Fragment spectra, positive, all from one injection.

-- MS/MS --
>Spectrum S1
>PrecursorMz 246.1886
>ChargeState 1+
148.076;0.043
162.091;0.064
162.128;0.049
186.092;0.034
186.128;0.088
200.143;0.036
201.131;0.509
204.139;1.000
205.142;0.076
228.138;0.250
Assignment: Unknown. Observed at 172 s.

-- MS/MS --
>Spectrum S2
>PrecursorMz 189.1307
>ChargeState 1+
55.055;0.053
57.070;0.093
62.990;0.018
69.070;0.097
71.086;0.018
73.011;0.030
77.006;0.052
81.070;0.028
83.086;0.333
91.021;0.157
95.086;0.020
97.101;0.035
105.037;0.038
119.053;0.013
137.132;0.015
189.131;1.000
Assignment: Likely formula C10H20OS ([M+H]+, ion C10H21OS+). Observed at 168 s.
Fragment ions: 189.131 C10H21OS+ precursor | 137.132 C10H17+ | 105.037 C4H9OS+ | 97.101 C7H13+ | 95.086 C7H11+ | 91.021 C3H7OS+ | 83.086 C6H11+ | 81.070 C6H9+ | 77.006 C2H5OS+ | 73.011 C3H5S+ | 71.086 C5H11+ | 69.070 C5H9+ | 62.990 CH3OS+ | 57.070 C4H9+ | 55.055 C4H7+

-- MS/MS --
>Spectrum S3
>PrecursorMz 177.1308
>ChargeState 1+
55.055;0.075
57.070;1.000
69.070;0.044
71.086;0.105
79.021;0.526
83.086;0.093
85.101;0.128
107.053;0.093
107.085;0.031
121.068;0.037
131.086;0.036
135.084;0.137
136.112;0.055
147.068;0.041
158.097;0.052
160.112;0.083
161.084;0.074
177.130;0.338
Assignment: Likely formula C9H20OS ([M+H]+, ion C9H21OS+). Observed at 182 s.
Candidates for C9H20OS [M+H]+, with the chance of each: 1-hydroxysulfanylnonane, CCCCCCCCCSO, p=0.23 | none of these, p=0.77
Fragment ions: 177.130 C9H21OS+ precursor | 135.084 C6H15OS+ | 107.053 C4H11OS+ | 85.101 C6H13+ | 83.086 C6H11+ | 79.021 C2H7OS+ | 71.086 C5H11+ | 69.070 C5H9+ | 57.070 C4H9+ | 55.055 C4H7+

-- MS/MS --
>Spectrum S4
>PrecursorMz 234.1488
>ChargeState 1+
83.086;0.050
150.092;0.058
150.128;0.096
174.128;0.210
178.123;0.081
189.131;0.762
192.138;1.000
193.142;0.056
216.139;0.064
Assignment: The ion is C14H20NO2+. Observed at 184 s.
Fragment ions: 216.139 C14H18NO+ | 192.138 C12H18NO+ | 178.123 C11H16NO+ | 174.128 C12H16N+ | 150.128 C10H16N+ | 150.092 C9H12NO+ | 83.086 C6H11+

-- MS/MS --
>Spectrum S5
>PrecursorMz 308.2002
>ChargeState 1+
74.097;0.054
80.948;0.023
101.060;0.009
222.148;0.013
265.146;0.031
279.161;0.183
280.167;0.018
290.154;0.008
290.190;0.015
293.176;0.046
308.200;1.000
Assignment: Ion formula probably C21H26NO+. Observed at 167 s.
Fragment ions: 308.200 C21H26NO+ precursor | 293.176 C20H23NO+• | 290.190 C21H24N+ | 279.161 C19H21NO+• | 265.146 C18H19NO+• | 74.097 C4H12N+

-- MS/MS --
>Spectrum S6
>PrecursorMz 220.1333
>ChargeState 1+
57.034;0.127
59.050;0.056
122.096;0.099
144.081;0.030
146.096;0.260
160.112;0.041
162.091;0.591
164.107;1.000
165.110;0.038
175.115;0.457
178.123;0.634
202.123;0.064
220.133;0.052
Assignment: The ion is C13H18NO2+. Observed at 145 s.
Fragment ions: 220.133 C13H18NO2+ precursor | 202.123 C13H16NO+ | 178.123 C11H16NO+ | 164.107 C10H14NO+ | 162.091 C10H12NO+ | 160.112 C11H14N+ | 146.096 C10H12N+ | 122.096 C8H12N+ | 59.050 C3H7O+ | 57.034 C3H5O+

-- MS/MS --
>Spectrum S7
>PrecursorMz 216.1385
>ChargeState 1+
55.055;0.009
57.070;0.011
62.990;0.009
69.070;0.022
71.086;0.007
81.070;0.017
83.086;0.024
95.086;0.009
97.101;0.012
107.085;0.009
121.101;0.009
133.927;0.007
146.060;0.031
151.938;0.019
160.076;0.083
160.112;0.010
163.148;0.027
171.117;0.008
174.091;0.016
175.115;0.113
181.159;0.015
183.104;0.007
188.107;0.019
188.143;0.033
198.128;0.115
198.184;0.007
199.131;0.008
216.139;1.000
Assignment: The ion is C14H18NO+. Observed at 171 s.
Fragment ions: 216.139 C14H18NO+ precursor | 198.128 C14H16N+ | 188.143 C13H18N+ | 188.107 C12H14NO+ | 174.091 C11H12NO+ | 171.117 C13H15+ | 160.112 C11H14N+ | 160.076 C10H10NO+ | 146.060 C9H8NO+ | 121.101 C9H13+ | 107.085 C8H11+ | 97.101 C7H13+ | 95.086 C7H11+ | 83.086 C6H11+ | 81.070 C6H9+ | 71.086 C5H11+ | 69.070 C5H9+ | 57.070 C4H9+ | 55.055 C4H7+

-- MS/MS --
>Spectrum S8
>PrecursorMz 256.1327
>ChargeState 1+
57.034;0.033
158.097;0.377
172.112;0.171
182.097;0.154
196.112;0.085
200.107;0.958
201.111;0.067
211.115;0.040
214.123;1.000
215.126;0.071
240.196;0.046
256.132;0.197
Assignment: The ion is C14H19NNaO2+. This ion alone may not settle the call. Observed at 174 s.
Fragment ions: 256.132 C14H19NNaO2+ precursor | 214.123 C14H16NO+ | 200.107 C13H14NO+ | 196.112 C14H14N+ | 182.097 C13H12N+ | 172.112 C12H14N+ | 158.097 C11H12N+

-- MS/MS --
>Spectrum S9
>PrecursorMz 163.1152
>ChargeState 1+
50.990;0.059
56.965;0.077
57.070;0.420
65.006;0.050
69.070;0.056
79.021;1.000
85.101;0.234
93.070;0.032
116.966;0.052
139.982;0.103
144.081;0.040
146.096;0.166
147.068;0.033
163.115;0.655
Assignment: Likely formula C8H18OS ([M+H]+, ion C8H19OS+). Observed at 164 s.
Fragment ions: 163.115 C8H19OS+ precursor | 85.101 C6H13+ | 79.021 C2H7OS+ | 69.070 C5H9+ | 65.006 CH5OS+ | 57.070 C4H9+ | 50.990 H3OS+

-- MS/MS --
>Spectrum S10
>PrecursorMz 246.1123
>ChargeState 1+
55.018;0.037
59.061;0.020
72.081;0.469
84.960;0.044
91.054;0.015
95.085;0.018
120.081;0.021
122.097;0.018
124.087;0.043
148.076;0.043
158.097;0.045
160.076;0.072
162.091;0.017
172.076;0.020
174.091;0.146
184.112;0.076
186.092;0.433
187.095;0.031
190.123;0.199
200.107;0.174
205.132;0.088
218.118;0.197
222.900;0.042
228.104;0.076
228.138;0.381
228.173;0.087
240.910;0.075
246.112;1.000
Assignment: The ion is C14H16NO3+. Observed at 152 s.
Fragment ions: 246.112 C14H16NO3+ precursor | 218.118 C13H16NO2+ | 200.107 C13H14NO+ | 190.123 C12H16NO+ | 186.092 C12H12NO+ | 184.112 C13H14N+ | 174.091 C11H12NO+ | 172.076 C11H10NO+ | 160.076 C10H10NO+ | 158.097 C11H12N+ | 148.076 C9H10NO+ | 120.081 C8H10N+ | 72.081 C4H10N+ | 55.018 C3H3O+

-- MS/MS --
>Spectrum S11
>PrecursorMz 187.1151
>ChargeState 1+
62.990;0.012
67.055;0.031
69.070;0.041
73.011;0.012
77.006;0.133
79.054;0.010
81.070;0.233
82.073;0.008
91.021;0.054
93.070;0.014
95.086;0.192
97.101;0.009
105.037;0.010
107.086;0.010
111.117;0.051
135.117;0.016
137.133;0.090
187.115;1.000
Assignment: The ion is C10H19OS+. Observed at 159 s.
Fragment ions: 187.115 C10H19OS+ precursor | 137.133 C10H17+ | 135.117 C10H15+ | 111.117 C8H15+ | 107.086 C8H11+ | 105.037 C4H9OS+ | 95.086 C7H11+ | 93.070 C7H9+ | 91.021 C3H7OS+ | 81.070 C6H9+ | 79.054 C6H7+ | 77.006 C2H5OS+ | 73.011 C3H5S+ | 69.070 C5H9+ | 67.055 C5H7+ | 62.990 CH3OS+

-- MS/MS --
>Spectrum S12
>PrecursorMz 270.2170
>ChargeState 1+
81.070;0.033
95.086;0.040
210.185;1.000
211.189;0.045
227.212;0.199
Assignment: Likely formula C14H27N3O2 ([M+H]+, ion C14H28N3O2+). Observed at 155 s.
Fragment ions: 227.212 C13H27N2O+ | 210.185 C13H24NO+ | 95.086 C7H11+

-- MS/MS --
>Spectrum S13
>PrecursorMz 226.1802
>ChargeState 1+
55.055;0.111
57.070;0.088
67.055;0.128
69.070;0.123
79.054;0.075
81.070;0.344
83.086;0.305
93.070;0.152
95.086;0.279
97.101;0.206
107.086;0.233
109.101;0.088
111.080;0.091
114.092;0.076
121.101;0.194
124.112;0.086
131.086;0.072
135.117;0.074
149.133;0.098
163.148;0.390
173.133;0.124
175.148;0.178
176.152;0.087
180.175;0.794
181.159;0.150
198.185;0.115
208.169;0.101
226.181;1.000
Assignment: Level 3: related to the [M+H-H2O]+ ion of Brassylic acid, O=C(O)CCCCCCCCCCCC(=O)O, with +HN -O (-0.9840 Da). (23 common, 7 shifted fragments) Ion formula C13H24NO2+. The scaffold is a hypothesis. Observed at 182 s.
Fragment ions: 226.181 C13H24NO2+ precursor | 208.169 C13H22NO+ | 181.159 C12H21O+ | 180.175 C12H22N+ | 173.133 C13H17+ | 163.148 C12H19+ | 149.133 C11H17+ | 135.117 C10H15+ | 131.086 C10H11+ | 124.112 C8H14N+ | 121.101 C9H13+ | 114.092 C6H12NO+ | 111.080 C7H11O+ | 109.101 C8H13+ | 107.086 C8H11+ | 97.101 C7H13+ | 95.086 C7H11+ | 93.070 C7H9+ | 83.086 C6H11+ | 81.070 C6H9+ | 79.054 C6H7+

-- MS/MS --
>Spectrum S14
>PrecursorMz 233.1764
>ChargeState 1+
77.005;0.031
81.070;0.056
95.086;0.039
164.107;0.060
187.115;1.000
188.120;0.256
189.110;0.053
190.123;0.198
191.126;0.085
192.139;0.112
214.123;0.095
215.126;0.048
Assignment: No confident match or formula. Observed at 160 s.

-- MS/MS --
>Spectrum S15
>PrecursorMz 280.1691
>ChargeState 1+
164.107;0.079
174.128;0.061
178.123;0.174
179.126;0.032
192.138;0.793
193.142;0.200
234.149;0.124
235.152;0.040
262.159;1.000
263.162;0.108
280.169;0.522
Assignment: Ion formula probably C19H22NO+. Observed at 167 s.
Fragment ions: 280.169 C19H22NO+ precursor | 262.159 C19H20N+ | 192.138 C12H18NO+ | 178.123 C11H16NO+ | 174.128 C12H16N+ | 164.107 C10H14NO+

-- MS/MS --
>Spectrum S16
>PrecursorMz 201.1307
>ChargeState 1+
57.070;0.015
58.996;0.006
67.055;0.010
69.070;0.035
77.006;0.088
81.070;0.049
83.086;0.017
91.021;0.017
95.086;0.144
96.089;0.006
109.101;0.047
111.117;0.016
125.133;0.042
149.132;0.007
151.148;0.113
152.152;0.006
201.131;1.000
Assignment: The ion is C11H21OS+. Observed at 168 s.
Fragment ions: 201.131 C11H21OS+ precursor | 151.148 C11H19+ | 149.132 C11H17+ | 125.133 C9H17+ | 111.117 C8H15+ | 109.101 C8H13+ | 95.086 C7H11+ | 91.021 C3H7OS+ | 83.086 C6H11+ | 81.070 C6H9+ | 77.006 C2H5OS+ | 69.070 C5H9+ | 67.055 C5H7+ | 58.996 C2H3S+ | 57.070 C4H9+

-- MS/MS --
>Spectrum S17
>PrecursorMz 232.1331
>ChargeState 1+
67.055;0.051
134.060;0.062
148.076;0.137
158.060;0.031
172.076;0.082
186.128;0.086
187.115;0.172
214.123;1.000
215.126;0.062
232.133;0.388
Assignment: Likely formula C14H17NO2 ([M+H]+, ion C14H18NO2+). Observed at 149 s.
Fragment ions: 232.133 C14H18NO2+ precursor | 214.123 C14H16NO+ | 186.128 C13H16N+ | 172.076 C11H10NO+ | 148.076 C9H10NO+ | 134.060 C8H8NO+ | 67.055 C5H7+

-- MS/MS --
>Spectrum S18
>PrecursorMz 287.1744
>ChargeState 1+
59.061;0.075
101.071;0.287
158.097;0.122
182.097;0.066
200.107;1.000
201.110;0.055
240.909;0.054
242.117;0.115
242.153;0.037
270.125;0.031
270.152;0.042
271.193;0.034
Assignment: The ion is C17H23N2O2+. Observed at 159 s.
Fragment ions: 242.117 C15H16NO2+ | 200.107 C13H14NO+ | 182.097 C13H12N+ | 158.097 C11H12N+ | 101.071 C4H9N2O+ | 59.061 C2H7N2+

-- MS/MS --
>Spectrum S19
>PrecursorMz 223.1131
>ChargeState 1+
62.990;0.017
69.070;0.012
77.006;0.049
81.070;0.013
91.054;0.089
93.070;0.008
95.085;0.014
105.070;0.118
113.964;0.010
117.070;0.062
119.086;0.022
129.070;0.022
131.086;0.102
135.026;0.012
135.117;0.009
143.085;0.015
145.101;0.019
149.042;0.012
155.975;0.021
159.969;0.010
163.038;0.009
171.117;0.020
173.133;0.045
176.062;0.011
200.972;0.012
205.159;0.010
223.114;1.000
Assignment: The ion is C11H20NaOS+. This ion alone may not settle the call. Observed at 180 s.
Fragment ions: 223.114 C11H20NaOS+ precursor | 135.117 C10H15+ | 119.086 C9H11+ | 105.070 C8H9+ | 95.085 C7H11+ | 93.070 C7H9+ | 91.054 C7H7+ | 81.070 C6H9+ | 77.006 C2H5OS+ | 69.070 C5H9+ | 62.990 CH3OS+

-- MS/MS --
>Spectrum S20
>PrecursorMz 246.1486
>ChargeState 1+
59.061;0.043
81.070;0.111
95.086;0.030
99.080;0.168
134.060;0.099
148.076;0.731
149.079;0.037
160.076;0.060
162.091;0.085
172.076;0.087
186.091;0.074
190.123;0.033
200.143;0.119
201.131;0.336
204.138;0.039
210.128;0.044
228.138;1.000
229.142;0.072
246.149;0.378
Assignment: The ion is C15H20NO2+. Observed at 168 s.
Fragment ions: 246.149 C15H20NO2+ precursor | 228.138 C15H18NO+ | 210.128 C15H16N+ | 200.143 C14H18N+ | 186.091 C12H12NO+ | 172.076 C11H10NO+ | 162.091 C10H12NO+ | 160.076 C10H10NO+ | 148.076 C9H10NO+ | 134.060 C8H8NO+ | 99.080 C6H11O+ | 81.070 C6H9+

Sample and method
Source given for the study: environmental samples
Mass spectrometer: Q Exactive
Study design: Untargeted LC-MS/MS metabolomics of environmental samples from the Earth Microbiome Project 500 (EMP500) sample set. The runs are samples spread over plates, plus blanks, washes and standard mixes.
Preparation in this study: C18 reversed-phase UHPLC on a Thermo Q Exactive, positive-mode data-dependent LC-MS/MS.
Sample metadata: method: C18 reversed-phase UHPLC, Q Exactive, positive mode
Data set: EMP 500 Metabolomics
Keywords: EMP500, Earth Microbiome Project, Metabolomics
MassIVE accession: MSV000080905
